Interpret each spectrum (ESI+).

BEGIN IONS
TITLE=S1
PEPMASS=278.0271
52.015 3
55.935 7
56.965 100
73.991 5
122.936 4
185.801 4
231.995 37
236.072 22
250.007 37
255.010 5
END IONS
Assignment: Not annotated. RT = 264 s

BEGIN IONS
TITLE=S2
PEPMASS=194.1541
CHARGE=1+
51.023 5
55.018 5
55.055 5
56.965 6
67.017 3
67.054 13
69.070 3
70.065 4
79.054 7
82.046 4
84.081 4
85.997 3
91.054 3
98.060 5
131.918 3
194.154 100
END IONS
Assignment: The ion is C12H20NO+. RT = 271 s.
Peaks: 51.023 C4H3+; 55.018 C3H3O+; 55.055 C4H7+; 67.017 C4H3O+; 67.054 C5H7+; 69.070 C5H9+; 70.065 C4H8N+; 79.054 C6H7+; 84.081 C5H10N+; 91.054 C7H7+; 98.060 C5H8NO+ loss of C7H12; 194.154 C12H20NO+ precursor

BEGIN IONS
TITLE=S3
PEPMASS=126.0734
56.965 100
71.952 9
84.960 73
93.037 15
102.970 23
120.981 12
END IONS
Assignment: Unknown. RT = 274 s

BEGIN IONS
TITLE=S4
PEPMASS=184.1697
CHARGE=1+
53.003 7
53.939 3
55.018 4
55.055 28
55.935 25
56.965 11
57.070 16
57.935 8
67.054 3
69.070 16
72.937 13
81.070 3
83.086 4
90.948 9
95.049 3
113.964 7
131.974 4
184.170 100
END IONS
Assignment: The ion is C11H22NO+. RT = 292 s.
Peaks: 53.003 C3HO+; 55.018 C3H3O+; 55.055 C4H7+; 57.070 C4H9+; 67.054 C5H7+; 69.070 C5H9+; 81.070 C6H9+; 83.086 C6H11+; 95.049 C6H7O+ loss of C5H15N; 184.170 C11H22NO+ precursor

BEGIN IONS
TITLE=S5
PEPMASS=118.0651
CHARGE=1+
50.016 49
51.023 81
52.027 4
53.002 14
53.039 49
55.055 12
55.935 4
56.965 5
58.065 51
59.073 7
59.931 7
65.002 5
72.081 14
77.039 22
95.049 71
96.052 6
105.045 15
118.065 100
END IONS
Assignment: The ion is C8H8N+. RT = 295 s.
Peaks: 50.016 C4H2+•; 51.023 C4H3+ loss of C4H5N; 53.039 C4H5+ loss of C4H3N; 77.039 C6H5+ loss of C2H3N; 118.065 C8H8N+ precursor

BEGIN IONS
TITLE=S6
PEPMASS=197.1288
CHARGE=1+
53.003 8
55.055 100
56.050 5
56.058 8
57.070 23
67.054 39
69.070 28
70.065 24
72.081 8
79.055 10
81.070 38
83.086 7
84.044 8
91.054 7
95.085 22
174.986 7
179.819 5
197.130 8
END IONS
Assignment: The ion is C10H17N2O2+. RT = 297 s.
Peaks: 53.003 C3HO+; 55.055 C4H7+; 56.050 C3H6N+; 57.070 C4H9+; 67.054 C5H7+; 69.070 C5H9+; 70.065 C4H8N+; 72.081 C4H10N+; 79.055 C6H7+; 81.070 C6H9+; 83.086 C6H11+; 84.044 C4H6NO+; 91.054 C7H7+; 95.085 C7H11+; 197.130 C10H17N2O2+ precursor

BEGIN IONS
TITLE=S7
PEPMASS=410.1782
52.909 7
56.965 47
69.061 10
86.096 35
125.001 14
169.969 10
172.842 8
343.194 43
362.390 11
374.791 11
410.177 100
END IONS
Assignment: No annotation. RT = 655 s

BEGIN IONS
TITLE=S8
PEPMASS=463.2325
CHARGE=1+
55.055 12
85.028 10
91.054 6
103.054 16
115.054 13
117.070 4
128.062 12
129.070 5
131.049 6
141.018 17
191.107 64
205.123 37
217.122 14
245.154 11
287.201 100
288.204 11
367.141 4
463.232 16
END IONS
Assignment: The ion is C25H35O8+. RT = 655 s.
Peaks: 55.055 C4H7+; 85.028 C4H5O2+; 91.054 C7H7+; 103.054 C8H7+; 115.054 C9H7+; 128.062 C10H8+•; 129.070 C10H9+; 131.049 C9H7O+; 141.018 C6H5O4+; 191.107 C12H15O2+; 205.123 C13H17O2+; 217.122 C14H17O2+; 245.154 C16H21O2+; 287.201 C19H27O2+; 463.232 C25H35O8+ precursor

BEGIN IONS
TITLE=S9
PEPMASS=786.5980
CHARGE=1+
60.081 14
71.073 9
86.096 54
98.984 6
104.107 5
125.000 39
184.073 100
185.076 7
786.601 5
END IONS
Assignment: Lipid: PC 36:2 (C44H84NO8P, [M+H]+). RT = 663 s.
Peaks: 60.081 C3H10N+; 86.096 C5H12N+; 98.984 H4O4P+; 104.107 C5H14NO+; 125.000 C2H6O4P+; 184.073 C5H15NO4P+; 786.601 C44H85NO8P+ precursor

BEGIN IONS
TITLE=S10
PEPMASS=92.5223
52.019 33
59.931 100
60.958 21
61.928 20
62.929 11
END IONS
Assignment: Not annotated. RT = 671 s

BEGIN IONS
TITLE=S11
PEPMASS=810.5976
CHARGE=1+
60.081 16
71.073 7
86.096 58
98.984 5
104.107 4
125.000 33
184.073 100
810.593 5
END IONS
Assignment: Fragments are those of a phosphatidylcholine. Mass fits PC 38:4, C46H84NO8P, as [M+H]+. RT = 698 s.
Peaks: 60.081 C3H10N+; 86.096 C5H12N+; 98.984 H4O4P+; 125.000 C2H6O4P+; 184.073 C5H15NO4P+; 810.593 C46H85NO8P+ precursor

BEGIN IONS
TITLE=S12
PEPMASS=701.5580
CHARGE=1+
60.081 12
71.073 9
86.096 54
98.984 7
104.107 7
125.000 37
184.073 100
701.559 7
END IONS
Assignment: Lipid: SM 34:2;O2 (C39H77N2O6P, [M+H]+). RT = 709 s.
Peaks: 60.081 C3H10N+; 86.096 C5H12N+; 98.984 H4O4P+; 104.107 C5H14NO+; 125.000 C2H6O4P+; 184.073 C5H15NO4P+; 701.559 C39H78N2O6P+ precursor

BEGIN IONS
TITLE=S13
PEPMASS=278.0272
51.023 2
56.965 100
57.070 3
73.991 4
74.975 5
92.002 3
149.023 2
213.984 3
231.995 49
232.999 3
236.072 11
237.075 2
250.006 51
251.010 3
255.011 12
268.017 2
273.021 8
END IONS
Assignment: No annotation. RT = 718 s

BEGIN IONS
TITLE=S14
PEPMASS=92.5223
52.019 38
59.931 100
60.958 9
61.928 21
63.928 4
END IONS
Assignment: Not annotated. RT = 737 s

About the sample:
Source: Homo sapiens
Instrument: Q Exactive
Material: plasma
Clinical group: first episode psychosis
Project: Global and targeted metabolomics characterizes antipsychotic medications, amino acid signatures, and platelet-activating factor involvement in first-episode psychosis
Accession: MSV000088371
